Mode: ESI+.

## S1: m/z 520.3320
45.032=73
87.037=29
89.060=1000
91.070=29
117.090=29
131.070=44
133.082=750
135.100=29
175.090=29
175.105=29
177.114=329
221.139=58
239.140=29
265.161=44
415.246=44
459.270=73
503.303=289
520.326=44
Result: Composition C22H50NO12+; not identified further. Class: Organooxygen compounds. (p = 0.98). Retention time: 115 s.
Peak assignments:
- 45.032 = C2H5O+
- 89.060 = C4H9O2+
- 131.070 = C6H11O3+
- 221.139 = C10H21O5+
- 265.161 = C19H21O+
- 503.303 = C22H47O12+ (loss of NH3)
- 520.326 = C22H50NO12+ precursor

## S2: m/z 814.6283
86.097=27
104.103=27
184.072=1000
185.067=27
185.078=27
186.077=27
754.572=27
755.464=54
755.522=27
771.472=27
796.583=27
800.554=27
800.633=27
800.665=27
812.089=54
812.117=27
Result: Fragments are those of a phosphatidylcholine. Mass fits PC 38:2, C46H88NO8P, as [M+H]+. Only the total of carbons and double bonds is known. Retention time: 115 s.
Peak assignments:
- 184.072 = C5H15NO4P+

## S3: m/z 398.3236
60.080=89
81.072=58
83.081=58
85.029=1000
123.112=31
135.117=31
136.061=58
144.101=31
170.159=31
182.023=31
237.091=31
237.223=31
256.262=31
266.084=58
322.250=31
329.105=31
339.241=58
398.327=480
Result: Composition C23H44NO4+; not identified further. Class: Fatty Acyls. (p = 1.00). Retention time: 122 s.
Peak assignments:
- 60.080 = C3H10N+
- 85.029 = C4H5O2+
- 136.061 = C4H10NO4+
- 398.327 = C23H44NO4+ precursor

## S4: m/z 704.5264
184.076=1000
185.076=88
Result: Likely formula C38H74NO8P ([M+H]+, ion C38H75NO8P+). Class: Glycerophospholipids. (p = 1.00). Retention time: 127 s.
Peak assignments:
- 184.076 = C12H10NO+

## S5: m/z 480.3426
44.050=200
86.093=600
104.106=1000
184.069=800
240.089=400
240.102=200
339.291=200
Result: Composition C24H51NO6P+; not identified further. Class: Glycerophospholipids. May be an in-source fragment. (p = 1.00). Retention time: 132 s.
Peak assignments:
- 44.050 = C2H6N+
- 104.106 = C5H14NO+
- 339.291 = C21H39O3+

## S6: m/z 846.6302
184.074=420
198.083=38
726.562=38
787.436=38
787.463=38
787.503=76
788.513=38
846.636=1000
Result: Lipid: PC O-42:7 (C50H88NO7P, [M+H]+). Retention time: 137 s.

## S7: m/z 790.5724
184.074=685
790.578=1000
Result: Composition C44H82NNaO7P+; not identified further. Class: Glycerophospholipids. Another ion of the same compound would help confirm this. (p = 0.95). Retention time: 138 s.

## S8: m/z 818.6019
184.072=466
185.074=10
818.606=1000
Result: ether phosphatidylcholine; PC O-40:7; C48H84NO7P; [M+H]+. Sum composition; the individual chains are not resolved. Retention time: 138 s.
Peak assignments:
- 184.072 = C5H15NO4P+
- 818.606 = C48H85NO7P+ precursor

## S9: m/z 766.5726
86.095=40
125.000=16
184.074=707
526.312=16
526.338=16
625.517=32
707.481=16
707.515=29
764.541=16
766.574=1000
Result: ether phosphatidylcholine; PC O-36:5; C44H80NO7P; [M+H]+. Sum composition; the individual chains are not resolved. Retention time: 139 s.

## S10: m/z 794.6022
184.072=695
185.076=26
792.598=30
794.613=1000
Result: [M+H]+ of PC O-38:5, C46H84NO7P (rule-based lipid annotation). Only the total of carbons and double bonds is known. Retention time: 139 s.
Peak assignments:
- 184.072 = C5H15NO4P+
- 794.613 = C46H85NO7P+ precursor

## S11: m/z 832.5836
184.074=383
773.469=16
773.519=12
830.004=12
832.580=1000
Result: Composition C46H84NNaO8P+; not identified further. Class: Glycerophospholipids. Another ion of the same compound would help confirm this. (p = 0.91). Retention time: 139 s.

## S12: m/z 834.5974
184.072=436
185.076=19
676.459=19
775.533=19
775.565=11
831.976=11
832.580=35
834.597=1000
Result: Lipid PC 40:6 (C48H84NO8P, [M+H]+); chains and positions are not fixed. (p = 0.95). Retention time: 140 s.
Peak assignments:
- 184.072 = C5H15NO4P+
- 775.533 = C45H76O8P+ (loss of C3H9N)
- 834.597 = C48H85NO8P+ precursor

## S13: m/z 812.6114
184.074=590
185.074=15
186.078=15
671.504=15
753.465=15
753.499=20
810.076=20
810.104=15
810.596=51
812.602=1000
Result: Fragments are those of a phosphatidylcholine. Mass fits PC 38:3, C46H86NO8P, as [M+H]+. Retention time: 140 s.

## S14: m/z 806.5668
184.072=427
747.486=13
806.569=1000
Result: Lipid PC 38:6 (C46H80NO8P, [M+H]+); chains and positions are not fixed. (p = 0.93). Retention time: 141 s.
Peak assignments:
- 184.072 = C5H15NO4P+
- 806.569 = C46H81NO8P+ precursor

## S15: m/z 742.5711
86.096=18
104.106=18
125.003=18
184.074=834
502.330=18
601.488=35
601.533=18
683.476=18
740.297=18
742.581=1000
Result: Level 3: PC O-34:3 | C42H80NO7P | [M+H]+. Retention time: 141 s.

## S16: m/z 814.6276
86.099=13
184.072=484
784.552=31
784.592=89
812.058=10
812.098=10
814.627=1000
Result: [M+H]+ of PC 38:2, C46H88NO8P (rule-based lipid annotation). Only the total of carbons and double bonds is known. Retention time: 142 s.
Peak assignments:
- 184.072 = C5H15NO4P+
- 814.627 = C46H89NO8P+ precursor

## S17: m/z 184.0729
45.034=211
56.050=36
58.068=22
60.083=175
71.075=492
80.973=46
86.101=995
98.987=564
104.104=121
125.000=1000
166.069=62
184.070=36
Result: [M+H]+ of Phosphocholine (C5H14NO4P); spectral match. C[N+](C)(C)CCOP(=O)([O-])O. Compound class: Organic nitrogen compounds / Organonitrogen compounds. May be an in-source fragment of S11. Retention time: 143 s.
Peak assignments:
- 45.034 = C2H5O+
- 56.050 = C3H6N+
- 80.973 = H2O3P+
- 125.000 = C2H6O4P+ (loss of C3H9N)

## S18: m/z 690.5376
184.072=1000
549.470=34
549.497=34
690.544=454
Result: Level 3: PC O-30:1 | C38H76NO7P | [M+H]+. Only the total of carbons and double bonds is known. Retention time: 145 s.
Peak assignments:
- 184.072 = C5H15NO4P+
- 690.544 = C38H77NO7P+ precursor

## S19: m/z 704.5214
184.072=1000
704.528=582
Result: Lipid PC 30:1 (C38H74NO8P, [M+H]+); chains and positions are not fixed. (p = 0.98). Retention time: 148 s.
Peak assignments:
- 184.072 = C5H15NO4P+
- 704.528 = C38H75NO8P+ precursor

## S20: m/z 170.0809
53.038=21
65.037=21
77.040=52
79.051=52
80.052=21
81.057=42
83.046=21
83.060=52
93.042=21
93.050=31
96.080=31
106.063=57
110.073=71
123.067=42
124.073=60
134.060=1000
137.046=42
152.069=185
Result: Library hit: pyridoxine; C8H11NO3; [M+H]+; Cc1ncc(CO)c(CO)c1O. (Organoheterocyclic compounds > Pyridines and derivatives). Retention time: 153 s.
Peak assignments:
- 96.080 = C6H10N+ (loss of C2H2O3)
- 134.060 = C8H8NO+ (loss of 2 H2O)
- 152.069 = C8H10NO2+ (loss of H2O)

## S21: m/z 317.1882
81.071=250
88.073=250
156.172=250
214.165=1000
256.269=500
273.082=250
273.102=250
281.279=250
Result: Unknown. Retention time: 154 s.

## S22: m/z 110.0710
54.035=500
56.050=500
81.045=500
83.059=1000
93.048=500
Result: Composition C5H8N3+; not identified further. (p = 0.92). Retention time: 158 s.
Peak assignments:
- 54.035 = C3H4N+ (loss of C2H4N2)
- 56.050 = C3H6N+ (loss of C2H2N2)
- 81.045 = C4H5N2+ (loss of CH3N)
- 83.059 = C4H7N2+ (loss of HCN)

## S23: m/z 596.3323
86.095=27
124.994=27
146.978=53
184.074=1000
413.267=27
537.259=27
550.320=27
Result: No annotation. Retention time: 162 s.

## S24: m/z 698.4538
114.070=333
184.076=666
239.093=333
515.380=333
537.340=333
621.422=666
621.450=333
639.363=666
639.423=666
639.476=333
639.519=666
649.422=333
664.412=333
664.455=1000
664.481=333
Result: Not annotated. Retention time: 162 s.

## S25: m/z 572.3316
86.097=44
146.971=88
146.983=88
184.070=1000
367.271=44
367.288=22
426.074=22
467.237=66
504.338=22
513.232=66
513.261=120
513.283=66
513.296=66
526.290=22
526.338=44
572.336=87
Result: Composition C27H52NNaO8P+; not identified further. Class: Glycerophospholipids. (p = 0.96). Retention time: 163 s.
Peak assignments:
- 86.097 = C5H12N+
- 146.983 = C4H4O4P+
- 513.261 = C24H43NaO8P+ (loss of C3H9N)
- 572.336 = C27H52NNaO8P+ precursor

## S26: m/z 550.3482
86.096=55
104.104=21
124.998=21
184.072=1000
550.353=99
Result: Composition C27H53NO8P+; not identified further. Class: Glycerophospholipids. (p = 0.98). Retention time: 164 s.
Ranked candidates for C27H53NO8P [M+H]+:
- CCCCCCCCC=CCCCCCCCC(=O)OC(COC=O)COP(=O)(O)OCC[N+](C)(C)C (0.07)
- CCCCCCCCC=CCCCCCCCC(=O)OCC(COP(=O)(O)OCC[N+](C)(C)C)OC=O (0.06)
- other (0.87)
Peak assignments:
- 86.096 = C5H12N+
- 184.072 = C5H15NO4P+
- 550.353 = C27H53NO8P+ precursor

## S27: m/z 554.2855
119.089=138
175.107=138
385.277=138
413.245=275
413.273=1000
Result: Unknown. Retention time: 164 s.

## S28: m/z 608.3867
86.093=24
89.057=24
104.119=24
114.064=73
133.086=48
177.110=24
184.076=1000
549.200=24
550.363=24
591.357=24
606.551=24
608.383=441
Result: Composition C30H59NO9P+; not identified further. Class: Glycerophospholipids. (p = 0.96). Retention time: 165 s.
Peak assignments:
- 133.086 = C6H13O3+
- 184.076 = C12H10NO+

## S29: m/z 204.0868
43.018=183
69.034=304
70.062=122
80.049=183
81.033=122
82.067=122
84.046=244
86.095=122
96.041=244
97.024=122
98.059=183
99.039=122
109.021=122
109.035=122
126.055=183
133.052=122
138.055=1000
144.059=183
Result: Composition C8H14NO5+; not identified further. May be an in-source fragment. (p = 0.98). Retention time: 166 s.
Peak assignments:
- 43.018 = C2H3O+
- 69.034 = C4H5O+
- 80.049 = C5H6N+
- 81.033 = C5H5O+
- 84.046 = C4H6NO+
- 98.059 = C5H8NO+
- 126.055 = C6H8NO2+ (loss of C2H6O3)
- 138.055 = C7H8NO2+ (loss of CH6O3)

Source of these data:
Sample origin: Homo sapiens
MS platform: ABI Sciex 6600 TripleTOF
Run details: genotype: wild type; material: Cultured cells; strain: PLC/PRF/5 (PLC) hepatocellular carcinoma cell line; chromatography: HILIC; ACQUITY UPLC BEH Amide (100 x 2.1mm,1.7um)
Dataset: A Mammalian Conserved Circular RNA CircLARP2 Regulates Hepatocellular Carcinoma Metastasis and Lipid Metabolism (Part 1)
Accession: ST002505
